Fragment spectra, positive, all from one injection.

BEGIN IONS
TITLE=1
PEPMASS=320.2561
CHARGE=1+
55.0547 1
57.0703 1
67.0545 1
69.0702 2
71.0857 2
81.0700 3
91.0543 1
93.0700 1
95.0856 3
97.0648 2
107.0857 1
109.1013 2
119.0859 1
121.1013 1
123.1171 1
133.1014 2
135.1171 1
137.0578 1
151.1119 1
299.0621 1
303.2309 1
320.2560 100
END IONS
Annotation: The ion is C18H35NNaO2+. This ion alone may not settle the call. RT = 318 s.
Peaks:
- 55.0547 C4H7+
- 57.0703 C4H9+
- 67.0545 C5H7+
- 69.0702 C5H9+
- 71.0857 C5H11+
- 81.0700 C6H9+
- 91.0543 C7H7+
- 93.0700 C7H9+
- 95.0856 C7H11+
- 97.0648 C6H9O+
- 107.0857 C8H11+
- 109.1013 C8H13+
- 119.0859 C9H11+
- 121.1013 C9H13+
- 123.1171 C9H15+
- 133.1014 C10H13+
- 135.1171 C10H15+
- 137.0578 C6H10NaO2+
- 151.1119 C10H15O+
- 303.2309 C18H32NaO2+ (NH3 lost)
- 320.2560 C18H35NNaO2+ precursor

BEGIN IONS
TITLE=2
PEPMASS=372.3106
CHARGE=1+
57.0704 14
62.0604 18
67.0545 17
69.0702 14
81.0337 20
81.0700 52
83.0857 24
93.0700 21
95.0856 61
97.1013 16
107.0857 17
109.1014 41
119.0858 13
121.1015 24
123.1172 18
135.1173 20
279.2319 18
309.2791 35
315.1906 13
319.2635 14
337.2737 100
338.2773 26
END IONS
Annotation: The ion is C21H42NO4+. RT = 323 s.
Peaks:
- 57.0704 C4H9+
- 67.0545 C5H7+
- 69.0702 C5H9+
- 81.0337 C5H5O+
- 81.0700 C6H9+
- 83.0857 C6H11+
- 93.0700 C7H9+
- 95.0856 C7H11+
- 97.1013 C7H13+
- 107.0857 C8H11+
- 109.1014 C8H13+
- 119.0858 C9H11+
- 121.1015 C9H13+
- 123.1172 C9H15+
- 135.1173 C10H15+
- 279.2319 C18H31O2+ (C3H11NO2 lost)
- 309.2791 C20H37O2+ (CH5NO2 lost)
- 319.2635 C21H35O2+ (2 H2O + NH3 lost)
- 337.2737 C21H37O3+ (H2O + NH3 lost)

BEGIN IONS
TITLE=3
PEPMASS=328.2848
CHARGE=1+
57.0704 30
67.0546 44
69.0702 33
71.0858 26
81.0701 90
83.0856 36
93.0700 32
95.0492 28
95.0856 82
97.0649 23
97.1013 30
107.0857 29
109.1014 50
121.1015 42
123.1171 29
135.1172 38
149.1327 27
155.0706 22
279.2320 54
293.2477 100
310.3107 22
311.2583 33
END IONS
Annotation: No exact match. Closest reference: Protolichesterinic acid, C=C1C(=O)OC(CCCCCCCCCCCCC)C1C(=O)O ([M+NH4]+ 342.2639), shifted by -13.9793 (+H2 -O). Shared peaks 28, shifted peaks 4. So [M+NH4]+ of C19H34O3. The link is tentative. RT = 325 s.
Peaks:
- 57.0704 C4H9+
- 67.0546 C5H7+
- 69.0702 C5H9+
- 71.0858 C5H11+
- 81.0701 C6H9+
- 83.0856 C6H11+
- 93.0700 C7H9+
- 95.0492 C6H7O+
- 95.0856 C7H11+
- 97.1013 C7H13+
- 107.0857 C8H11+
- 109.1014 C8H13+
- 121.1015 C9H13+
- 123.1171 C9H15+
- 135.1172 C10H15+
- 149.1327 C11H17+
- 279.2320 C18H31O2+ (CH7NO lost)
- 293.2477 C19H33O2+ (H2O + NH3 lost)
- 311.2583 C19H35O3+ (NH3 lost)

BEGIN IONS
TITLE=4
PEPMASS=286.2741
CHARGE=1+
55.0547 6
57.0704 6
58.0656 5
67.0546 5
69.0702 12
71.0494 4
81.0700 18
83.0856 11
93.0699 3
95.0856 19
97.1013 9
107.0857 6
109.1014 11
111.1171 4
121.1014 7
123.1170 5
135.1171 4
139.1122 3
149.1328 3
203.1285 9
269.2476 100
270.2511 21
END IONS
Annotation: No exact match. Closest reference: Heptadecanoyl Ethanolamide, CCCCCCCCCCCCCCCCC(=O)NCCO ([M+H]+ 314.3054), shifted by -28.0313 (-C2H4). (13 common, 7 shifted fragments) That gives C17H35NO2 ([M+H]+). The scaffold is a hypothesis. RT = 327 s.
Peaks:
- 55.0547 C4H7+
- 57.0704 C4H9+
- 67.0546 C5H7+
- 69.0702 C5H9+
- 81.0700 C6H9+
- 83.0856 C6H11+
- 93.0699 C7H9+
- 95.0856 C7H11+
- 97.1013 C7H13+
- 107.0857 C8H11+
- 109.1014 C8H13+
- 111.1171 C8H15+
- 121.1014 C9H13+
- 123.1170 C9H15+
- 135.1171 C10H15+
- 149.1328 C11H17+
- 269.2476 C17H33O2+ (NH3 lost)

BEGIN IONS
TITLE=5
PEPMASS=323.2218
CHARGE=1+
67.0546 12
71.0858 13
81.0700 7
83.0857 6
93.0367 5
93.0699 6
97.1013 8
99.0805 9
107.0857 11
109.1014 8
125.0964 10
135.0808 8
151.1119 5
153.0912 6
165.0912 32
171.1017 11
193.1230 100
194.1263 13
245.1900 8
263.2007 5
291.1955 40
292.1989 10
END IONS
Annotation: Ion C19H31O4+, likely [M+H]+ of C19H30O4; structure open. RT = 327 s.
Peaks:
- 67.0546 C5H7+
- 71.0858 C5H11+
- 81.0700 C6H9+
- 83.0857 C6H11+
- 93.0699 C7H9+
- 97.1013 C7H13+
- 99.0805 C6H11O+
- 107.0857 C8H11+
- 109.1014 C8H13+
- 125.0964 C8H13O+
- 135.0808 C9H11O+
- 151.1119 C10H15O+
- 153.0912 C9H13O2+
- 165.0912 C10H13O2+
- 171.1017 C9H15O3+
- 193.1230 C12H17O2+
- 245.1900 C17H25O+ (C2H6O3 lost)
- 263.2007 C17H27O2+ (C2H4O2 lost)
- 291.1955 C18H27O3+ (CH4O lost)

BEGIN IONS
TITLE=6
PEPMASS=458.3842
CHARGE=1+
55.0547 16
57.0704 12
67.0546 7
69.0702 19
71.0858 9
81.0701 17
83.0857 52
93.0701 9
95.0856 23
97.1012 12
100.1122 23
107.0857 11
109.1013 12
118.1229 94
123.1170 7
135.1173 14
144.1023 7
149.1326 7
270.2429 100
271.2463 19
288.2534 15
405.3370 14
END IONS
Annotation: The ion is C26H52NO5+. RT = 331 s.
Peaks:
- 55.0547 C4H7+
- 57.0704 C4H9+
- 67.0546 C5H7+
- 69.0702 C5H9+
- 71.0858 C5H11+
- 81.0701 C6H9+
- 83.0857 C6H11+
- 93.0701 C7H9+
- 95.0856 C7H11+
- 97.1012 C7H13+
- 100.1122 C6H14N+
- 107.0857 C8H11+
- 109.1013 C8H13+
- 118.1229 C6H16NO+
- 123.1170 C9H15+
- 135.1173 C10H15+
- 144.1023 C7H14NO2+
- 149.1326 C11H17+
- 270.2429 C16H32NO2+
- 288.2534 C16H34NO3+
- 405.3370 C26H45O3+ (2 H2O + NH3 lost)

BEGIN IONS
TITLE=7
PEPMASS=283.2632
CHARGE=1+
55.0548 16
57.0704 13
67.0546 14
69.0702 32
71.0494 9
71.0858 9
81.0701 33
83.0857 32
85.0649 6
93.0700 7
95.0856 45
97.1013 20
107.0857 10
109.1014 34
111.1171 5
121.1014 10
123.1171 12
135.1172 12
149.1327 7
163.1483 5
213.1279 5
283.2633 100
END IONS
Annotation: The ion is C18H35O2+. RT = 332 s.
Peaks:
- 55.0548 C4H7+
- 57.0704 C4H9+
- 67.0546 C5H7+
- 69.0702 C5H9+
- 71.0494 C4H7O+
- 71.0858 C5H11+
- 81.0701 C6H9+
- 83.0857 C6H11+
- 85.0649 C5H9O+
- 93.0700 C7H9+
- 95.0856 C7H11+
- 97.1013 C7H13+
- 107.0857 C8H11+
- 109.1014 C8H13+
- 111.1171 C8H15+
- 121.1014 C9H13+
- 123.1171 C9H15+
- 135.1172 C10H15+
- 149.1327 C11H17+
- 283.2633 C18H35O2+ precursor

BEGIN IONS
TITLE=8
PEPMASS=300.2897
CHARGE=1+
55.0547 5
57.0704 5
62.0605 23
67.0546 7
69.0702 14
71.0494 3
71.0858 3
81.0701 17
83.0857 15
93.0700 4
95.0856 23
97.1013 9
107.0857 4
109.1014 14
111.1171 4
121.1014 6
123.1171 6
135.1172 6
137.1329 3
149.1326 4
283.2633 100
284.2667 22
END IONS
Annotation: Level 3: related to NAE 17:1, with -C (-12.0000 Da). (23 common, 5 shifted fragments) So [M+H]+ of C18H37NO2. Treat the relationship as a lead only. RT = 332 s.
Peaks:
- 55.0547 C4H7+
- 57.0704 C4H9+
- 62.0605 C2H8NO+
- 67.0546 C5H7+
- 69.0702 C5H9+
- 71.0858 C5H11+
- 81.0701 C6H9+
- 83.0857 C6H11+
- 93.0700 C7H9+
- 95.0856 C7H11+
- 97.1013 C7H13+
- 107.0857 C8H11+
- 109.1014 C8H13+
- 111.1171 C8H15+
- 121.1014 C9H13+
- 123.1171 C9H15+
- 135.1172 C10H15+
- 137.1329 C10H17+
- 149.1326 C11H17+
- 283.2633 C18H35O2+ (NH3 lost)

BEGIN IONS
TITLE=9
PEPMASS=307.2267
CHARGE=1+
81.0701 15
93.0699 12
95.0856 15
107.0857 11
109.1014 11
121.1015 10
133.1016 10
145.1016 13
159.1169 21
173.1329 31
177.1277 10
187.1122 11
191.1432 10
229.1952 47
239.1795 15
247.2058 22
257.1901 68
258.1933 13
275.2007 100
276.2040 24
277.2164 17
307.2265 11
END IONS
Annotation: The ion is C19H31O3+. RT = 333 s.
Chance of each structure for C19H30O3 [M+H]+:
- CCC=CCC1=C(CCCCCCCC(=O)OC)CCC1=O (in silico), p=8%
- CCCCC=CC1=C(CCCCCCC(=O)OC)C(=O)CC1, p=5%
- CCCC=CC1=C(CCCCCCCC(=O)OC)C(=O)CC1, p=5%
- other, p=82%
Peaks:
- 81.0701 C6H9+
- 93.0699 C7H9+
- 95.0856 C7H11+
- 107.0857 C8H11+
- 109.1014 C8H13+
- 121.1015 C9H13+
- 133.1016 C10H13+
- 145.1016 C11H13+
- 159.1169 C12H15+
- 173.1329 C13H17+
- 177.1277 C12H17O+
- 191.1432 C13H19O+
- 229.1952 C17H25+ (C2H6O3 lost)
- 239.1795 C18H23+ (CH8O3 lost)
- 247.2058 C17H27O+ (C2H4O2 lost)
- 257.1901 C18H25O+ (CH6O2 lost)
- 275.2007 C18H27O2+ (CH4O lost)
- 277.2164 C18H29O2+ (CH2O lost)
- 307.2265 C19H31O3+ precursor

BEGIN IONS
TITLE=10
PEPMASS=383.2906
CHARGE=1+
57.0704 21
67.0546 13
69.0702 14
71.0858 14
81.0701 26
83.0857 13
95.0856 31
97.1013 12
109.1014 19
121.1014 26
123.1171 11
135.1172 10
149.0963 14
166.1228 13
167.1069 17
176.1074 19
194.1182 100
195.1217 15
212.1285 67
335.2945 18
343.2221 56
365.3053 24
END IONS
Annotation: The ion is C21H39N2O4+. RT = 333 s.
Peaks:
- 57.0704 C4H9+
- 67.0546 C5H7+
- 69.0702 C5H9+
- 71.0858 C5H11+
- 81.0701 C6H9+
- 83.0857 C6H11+
- 95.0856 C7H11+
- 97.1013 C7H13+
- 109.1014 C8H13+
- 121.1014 C9H13+
- 123.1171 C9H15+
- 135.1172 C10H15+
- 149.0963 C10H13O+
- 166.1228 C10H16NO+
- 167.1069 C10H15O2+
- 176.1074 C11H14NO+
- 194.1182 C11H16NO2+
- 212.1285 C11H18NO3+

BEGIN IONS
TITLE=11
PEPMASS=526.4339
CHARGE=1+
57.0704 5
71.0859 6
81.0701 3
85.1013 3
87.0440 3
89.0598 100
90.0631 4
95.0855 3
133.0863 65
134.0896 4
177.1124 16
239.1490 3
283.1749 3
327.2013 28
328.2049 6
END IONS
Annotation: Ion C27H60NO8+, likely [M+NH4]+ of C27H56O8; structure open. RT = 333 s.
Chance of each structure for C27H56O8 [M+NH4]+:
- CCCCCCCCCCCCCOCCOCCOCCOCCOCCOCCOCCO, p=19%
- CCCCCCCCCCCC(C)OCCOCCOCCOCCOCCOCCOCCO (in silico), p=10%
- other, p=71%
Peaks:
- 57.0704 C4H9+
- 71.0859 C5H11+
- 327.2013 C14H31O8+

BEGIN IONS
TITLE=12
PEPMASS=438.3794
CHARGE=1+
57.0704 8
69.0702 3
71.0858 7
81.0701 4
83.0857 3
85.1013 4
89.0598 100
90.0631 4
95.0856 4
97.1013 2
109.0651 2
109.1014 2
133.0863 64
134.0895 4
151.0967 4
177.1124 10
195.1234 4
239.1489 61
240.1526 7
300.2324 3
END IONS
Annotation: Ion C23H52NO6+, likely [M+NH4]+ of C23H48O6; structure open. Likely class: Organooxygen compounds. RT = 334 s.
Chance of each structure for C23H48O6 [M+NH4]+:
- 2-[2-[2-[2-(2-tridecoxyethoxy)ethoxy]ethoxy]ethoxy]ethanol, CCCCCCCCCCCCCOCCOCCOCCOCCOCCO, p=22%
- CCCCCCCCCCCC(C)OCCOCCOCCOCCOCCO (in silico), p=5%
- other, p=73%
Peaks:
- 57.0704 C4H9+
- 71.0858 C5H11+
- 85.1013 C6H13+
- 95.0856 C7H11+
- 151.0967 C6H15O4+
- 195.1234 C8H19O5+
- 239.1489 C10H23O6+

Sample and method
Species: Mus musculus
Mass spectrometer: Q Exactive
Sample metadata: material: blood plasma; time: 10 weeks
Data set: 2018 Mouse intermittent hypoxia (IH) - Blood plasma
Tags: intermittent hypoxia, Blood plasma
